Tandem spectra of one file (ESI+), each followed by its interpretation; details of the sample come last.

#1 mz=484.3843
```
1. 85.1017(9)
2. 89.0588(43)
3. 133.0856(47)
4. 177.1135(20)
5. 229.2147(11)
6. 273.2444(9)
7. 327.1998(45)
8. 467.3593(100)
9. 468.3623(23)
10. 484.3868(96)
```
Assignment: The ion is C24H54NO8+. Likely class: Organooxygen compounds. Retention time: 359 s.
Peaks: 484.3868 = precursor | 467.3593 = C24H51O8+ (NH3 lost) | 327.1998 = C14H31O8+ | 229.2147 = C14H29O2+ | 133.0856 = C6H13O3+ | 89.0588 = C4H9O2+ | 85.1017 = C6H13+

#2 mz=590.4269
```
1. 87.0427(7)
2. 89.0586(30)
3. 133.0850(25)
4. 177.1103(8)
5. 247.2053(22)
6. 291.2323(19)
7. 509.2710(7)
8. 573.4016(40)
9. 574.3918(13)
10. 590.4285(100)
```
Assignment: The ion is C31H60NO9+. Likely class: Phenol ethers. Retention time: 389 s.
Peaks: 590.4285 = precursor | 574.3918 = C30H56NO9+ (CH4 lost) | 573.4016 = C31H57O9+ (NH3 lost) | 291.2323 = C19H31O2+ | 247.2053 = C17H27O+

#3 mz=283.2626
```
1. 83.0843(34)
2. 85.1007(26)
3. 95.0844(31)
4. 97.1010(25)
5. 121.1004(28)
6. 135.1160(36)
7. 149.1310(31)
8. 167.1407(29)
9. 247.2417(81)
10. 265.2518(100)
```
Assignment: The ion is C18H35O2+. Retention time: 391 s.
Peaks: 265.2518 = C18H33O+ (H2O lost) | 247.2417 = C18H31+ (2 H2O lost) | 135.1160 = C10H15+ | 121.1004 = C9H13+ | 97.1010 = C7H13+ | 95.0844 = C7H11+ | 85.1007 = C6H13+

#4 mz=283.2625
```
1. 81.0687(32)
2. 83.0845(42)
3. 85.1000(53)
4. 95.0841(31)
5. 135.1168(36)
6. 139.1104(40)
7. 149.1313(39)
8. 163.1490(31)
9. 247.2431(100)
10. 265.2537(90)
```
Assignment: The ion is C18H35O2+. Retention time: 392 s.
Peaks: 265.2537 = C18H33O+ (H2O lost) | 247.2431 = C18H31+ (2 H2O lost) | 149.1313 = C11H17+ | 135.1168 = C10H15+ | 85.1000 = C6H13+ | 83.0845 = C6H11+

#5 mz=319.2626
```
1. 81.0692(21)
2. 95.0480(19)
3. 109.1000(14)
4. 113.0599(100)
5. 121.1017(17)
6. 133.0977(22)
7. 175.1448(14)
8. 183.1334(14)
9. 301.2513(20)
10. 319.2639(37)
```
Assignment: The ion is C21H35O2+. Retention time: 396 s.
Chance of each structure for C21H34O2 [M+H]+: 3alpha-hydroxy-5alpha-pregnan-20-one, CC(=O)C1CCC2C3CCC4CC(O)CCC4(C)C3CCC12C 0.31 | 5alpha-pregnan-20beta-ol-3-one, CC(O)C1CCC2C3CCC4CC(=O)CCC4(C)C3CCC12C 0.11 | CC1CC2(C)C(CCC3C4CCC(O)C4(C)CCC32)C(C)C1=O 0.04 | not listed 0.54
Peaks: 319.2639 = precursor | 301.2513 = C21H33O+ (H2O lost) | 121.1017 = C9H13+ | 113.0599 = C6H9O2+ | 109.1000 = C8H13+ | 95.0480 = C6H7O+ | 81.0692 = C6H9+

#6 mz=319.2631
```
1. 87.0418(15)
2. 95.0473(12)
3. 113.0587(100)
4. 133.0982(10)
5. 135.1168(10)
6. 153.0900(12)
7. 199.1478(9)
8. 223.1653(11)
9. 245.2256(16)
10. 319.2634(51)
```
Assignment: The ion is C21H35O2+. Retention time: 398 s.
Peaks: 319.2634 = precursor | 245.2256 = C18H29+ (C3H6O2 lost) | 153.0900 = C9H13O2+ | 135.1168 = C10H15+ | 113.0587 = C6H9O2+

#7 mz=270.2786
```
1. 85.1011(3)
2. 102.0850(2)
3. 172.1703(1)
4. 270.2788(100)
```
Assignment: The ion is C17H36NO+. Retention time: 461 s.
Peaks: 270.2788 = precursor | 172.1703 = C10H22NO+ (C7H14 lost) | 85.1011 = C6H13+

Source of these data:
Source: Homo sapiens
MS platform: maXis impact HD
Study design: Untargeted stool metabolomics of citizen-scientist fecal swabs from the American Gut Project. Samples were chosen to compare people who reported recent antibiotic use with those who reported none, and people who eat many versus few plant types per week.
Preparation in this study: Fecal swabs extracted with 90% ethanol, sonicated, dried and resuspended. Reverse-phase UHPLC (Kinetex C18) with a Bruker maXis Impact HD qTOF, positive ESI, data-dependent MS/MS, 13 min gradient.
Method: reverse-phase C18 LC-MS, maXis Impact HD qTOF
Extract: 90% ethanol-water
Material: stool (fecal swab)
Study: American Gut Phase 1 - Metabolomics
Keywords: human, stool, fecal, metabolome
MassIVE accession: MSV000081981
